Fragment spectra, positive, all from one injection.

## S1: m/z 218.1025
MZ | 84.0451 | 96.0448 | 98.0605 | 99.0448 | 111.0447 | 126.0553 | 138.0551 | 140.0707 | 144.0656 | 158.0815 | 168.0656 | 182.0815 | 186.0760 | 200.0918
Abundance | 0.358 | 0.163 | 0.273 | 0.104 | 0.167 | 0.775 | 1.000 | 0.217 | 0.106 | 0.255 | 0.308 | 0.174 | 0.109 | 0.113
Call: Composition C9H16NO5+; not identified further. Elutes at 1.3 min.
Fragment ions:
  200.0918 = C9H14NO4+ (H2O lost)
  186.0760 = C8H12NO4+ (CH4O lost)
  182.0815 = C9H12NO3+ (2 H2O lost)
  168.0656 = C8H10NO3+ (CH6O2 lost)
  158.0815 = C7H12NO3+ (C2H4O2 lost)
  144.0656 = C6H10NO3+ (C3H6O2 lost)
  140.0707 = C7H10NO2+ (C2H6O3 lost)
  138.0551 = C7H8NO2+ (C2H8O3 lost)
  126.0553 = C6H8NO2+ (C3H8O3 lost)
  111.0447 = C6H7O2+
  99.0448 = C5H7O2+
  98.0605 = C5H8NO+
  96.0448 = C5H6NO+
  84.0451 = C4H6NO+

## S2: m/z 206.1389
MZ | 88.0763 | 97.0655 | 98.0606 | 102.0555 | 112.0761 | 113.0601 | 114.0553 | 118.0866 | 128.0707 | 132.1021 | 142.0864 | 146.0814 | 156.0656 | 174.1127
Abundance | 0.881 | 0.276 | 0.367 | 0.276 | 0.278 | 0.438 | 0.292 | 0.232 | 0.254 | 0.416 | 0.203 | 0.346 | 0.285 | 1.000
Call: Composition C9H20NO4+; not identified further. Elutes at 1.3 min.
Fragment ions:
  174.1127 = C8H16NO3+ (CH4O lost)
  146.0814 = C6H12NO3+ (C3H8O lost)
  142.0864 = C7H12NO2+ (C2H8O2 lost)
  132.1021 = C6H14NO2+ (C3H6O2 lost)
  128.0707 = C6H10NO2+ (C3H10O2 lost)
  118.0866 = C5H12NO2+ (C4H8O2 lost)
  113.0601 = C6H9O2+ (C3H11NO2 lost)
  112.0761 = C6H10NO+ (C3H10O3 lost)
  102.0555 = C4H8NO2+
  98.0606 = C5H8NO+
  97.0655 = C6H9O+
  88.0763 = C4H10NO+

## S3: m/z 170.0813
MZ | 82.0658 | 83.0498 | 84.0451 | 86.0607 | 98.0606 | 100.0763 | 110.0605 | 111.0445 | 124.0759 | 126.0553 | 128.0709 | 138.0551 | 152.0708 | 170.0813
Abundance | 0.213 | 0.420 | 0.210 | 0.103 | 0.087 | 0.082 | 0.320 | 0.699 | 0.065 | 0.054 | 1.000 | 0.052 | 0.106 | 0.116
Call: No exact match. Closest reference: 2-Acetamidophenol, CC(=O)Nc1ccccc1O ([M+H]+ 152.0706), shifted by +18.0106 (+H2O). (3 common, 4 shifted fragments) Ion formula C8H12NO3+. Suggests water added: a hydrated form, or a less dehydrated ion of the same compound. Treat the relationship as a lead only. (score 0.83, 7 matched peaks). Elutes at 1.3 min.
Fragment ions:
  170.0813 = C8H12NO3+ precursor
  152.0708 = C8H10NO2+ (H2O lost)
  128.0709 = C6H10NO2+ (C2H2O lost)
  111.0445 = C6H7O2+ (C2H5NO lost)
  110.0605 = C6H8NO+ (C2H4O2 lost)
  100.0763 = C5H10NO+ (C3H2O2 lost)
  98.0606 = C5H8NO+ (C3H4O2 lost)
  83.0498 = C5H7O+ (C3H5NO2 lost)
  82.0658 = C5H8N+ (C3H4O3 lost)

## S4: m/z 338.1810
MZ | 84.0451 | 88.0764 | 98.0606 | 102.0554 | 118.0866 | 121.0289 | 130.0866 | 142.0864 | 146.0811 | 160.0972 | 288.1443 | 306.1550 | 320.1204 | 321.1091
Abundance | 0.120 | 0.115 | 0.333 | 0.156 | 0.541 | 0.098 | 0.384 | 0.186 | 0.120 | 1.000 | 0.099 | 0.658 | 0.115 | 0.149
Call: C14H28NO8+; most likely C14H27NO8 as [M+H]+. No structure assigned. Likely class: Organooxygen compounds. Elutes at 1.3 min.
Fragment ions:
  306.1550 = C13H24NO7+ (CH4O lost)
  288.1443 = C13H22NO6+ (CH6O2 lost)
  160.0972 = C7H14NO3+
  146.0811 = C6H12NO3+
  142.0864 = C7H12NO2+
  130.0866 = C6H12NO2+
  121.0289 = C7H5O2+
  118.0866 = C5H12NO2+
  102.0554 = C4H8NO2+
  98.0606 = C5H8NO+
  88.0764 = C4H10NO+
  84.0451 = C4H6NO+

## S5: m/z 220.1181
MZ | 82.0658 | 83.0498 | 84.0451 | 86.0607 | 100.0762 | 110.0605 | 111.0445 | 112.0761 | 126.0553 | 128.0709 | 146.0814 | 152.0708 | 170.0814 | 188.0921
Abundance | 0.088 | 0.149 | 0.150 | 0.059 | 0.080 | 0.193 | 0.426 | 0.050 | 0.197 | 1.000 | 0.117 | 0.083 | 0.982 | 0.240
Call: Composition C9H18NO5+; not identified further. Likely class: Organooxygen compounds. Elutes at 1.3 min.
Fragment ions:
  188.0921 = C8H14NO4+ (CH4O lost)
  170.0814 = C8H12NO3+ (CH6O2 lost)
  152.0708 = C8H10NO2+ (CH8O3 lost)
  146.0814 = C6H12NO3+ (C3H6O2 lost)
  128.0709 = C6H10NO2+ (C3H8O3 lost)
  126.0553 = C6H8NO2+ (C3H10O3 lost)
  112.0761 = C6H10NO+
  111.0445 = C6H7O2+
  110.0605 = C6H8NO+
  100.0762 = C5H10NO+
  86.0607 = C4H8NO+
  84.0451 = C4H6NO+
  83.0498 = C5H7O+
  82.0658 = C5H8N+

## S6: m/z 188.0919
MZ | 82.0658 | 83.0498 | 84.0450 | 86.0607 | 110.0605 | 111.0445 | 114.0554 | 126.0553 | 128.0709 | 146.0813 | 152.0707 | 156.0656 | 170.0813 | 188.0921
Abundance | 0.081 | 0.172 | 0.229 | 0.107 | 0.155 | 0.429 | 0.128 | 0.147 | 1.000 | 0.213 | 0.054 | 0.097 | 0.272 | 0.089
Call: Composition C8H14NO4+; not identified further. Likely class: Organooxygen compounds. Possibly formed in the source. Elutes at 1.3 min.
Fragment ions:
  188.0921 = C8H14NO4+ precursor
  170.0813 = C8H12NO3+ (H2O lost)
  156.0656 = C7H10NO3+ (CH4O lost)
  152.0707 = C8H10NO2+ (2 H2O lost)
  146.0813 = C6H12NO3+ (C2H2O lost)
  128.0709 = C6H10NO2+ (C2H4O2 lost)
  126.0553 = C6H8NO2+ (C2H6O2 lost)
  114.0554 = C5H8NO2+ (C3H6O2 lost)
  111.0445 = C6H7O2+ (C2H7NO2 lost)
  110.0605 = C6H8NO+ (C2H6O3 lost)
  86.0607 = C4H8NO+
  84.0450 = C4H6NO+
  83.0498 = C5H7O+
  82.0658 = C5H8N+

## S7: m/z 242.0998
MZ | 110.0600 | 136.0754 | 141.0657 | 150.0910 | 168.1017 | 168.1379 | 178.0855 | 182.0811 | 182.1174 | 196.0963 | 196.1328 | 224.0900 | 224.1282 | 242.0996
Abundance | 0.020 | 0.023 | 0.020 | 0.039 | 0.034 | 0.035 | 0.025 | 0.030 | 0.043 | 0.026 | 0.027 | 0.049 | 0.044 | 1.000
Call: C9H17NNaO5+; most likely C9H17NO5 as [M+Na]+. No structure assigned. Likely class: Organooxygen compounds. This ion alone may not settle the call. Elutes at 1.3 min.
Fragment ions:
  242.0996 = C9H17NNaO5+ precursor
  224.0900 = C9H15NNaO4+ (H2O lost)
  182.0811 = C9H12NO3+ (H5NaO2 lost)
  178.0855 = C8H13NNaO2+ (CH2O2 + H2O lost)
  168.1017 = C9H14NO2+ (H3NaO3 lost)
  150.0910 = C9H12NO+ (H5NaO4 lost)
  136.0754 = C8H10NO+
  110.0600 = C6H8NO+

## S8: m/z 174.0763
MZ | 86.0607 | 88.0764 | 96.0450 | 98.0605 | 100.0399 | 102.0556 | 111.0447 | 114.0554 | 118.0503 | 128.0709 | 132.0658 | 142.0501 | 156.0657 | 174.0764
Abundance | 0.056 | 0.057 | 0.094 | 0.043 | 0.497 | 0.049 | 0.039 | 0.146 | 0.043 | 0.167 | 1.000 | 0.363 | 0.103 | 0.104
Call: C7H12NO4+; most likely C7H11NO4 as [M+H]+. No structure assigned. Elutes at 1.3 min.
Fragment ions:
  174.0764 = C7H12NO4+ precursor
  156.0657 = C7H10NO3+ (H2O lost)
  142.0501 = C6H8NO3+ (CH4O lost)
  132.0658 = C5H10NO3+ (C2H2O lost)
  128.0709 = C6H10NO2+ (CH2O2 lost)
  118.0503 = C4H8NO3+ (C3H4O lost)
  114.0554 = C5H8NO2+ (C2H4O2 lost)
  102.0556 = C4H8NO2+ (C3H4O2 lost)
  100.0399 = C4H6NO2+ (C3H6O2 lost)
  98.0605 = C5H8NO+ (C2H4O3 lost)
  96.0450 = C5H6NO+ (C2H6O3 lost)
  88.0764 = C4H10NO+ (C3H2O3 lost)
  86.0607 = C4H8NO+ (C3H4O3 lost)

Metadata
Source given for the study: environmental samples
Acquired on: Q Exactive
Preparation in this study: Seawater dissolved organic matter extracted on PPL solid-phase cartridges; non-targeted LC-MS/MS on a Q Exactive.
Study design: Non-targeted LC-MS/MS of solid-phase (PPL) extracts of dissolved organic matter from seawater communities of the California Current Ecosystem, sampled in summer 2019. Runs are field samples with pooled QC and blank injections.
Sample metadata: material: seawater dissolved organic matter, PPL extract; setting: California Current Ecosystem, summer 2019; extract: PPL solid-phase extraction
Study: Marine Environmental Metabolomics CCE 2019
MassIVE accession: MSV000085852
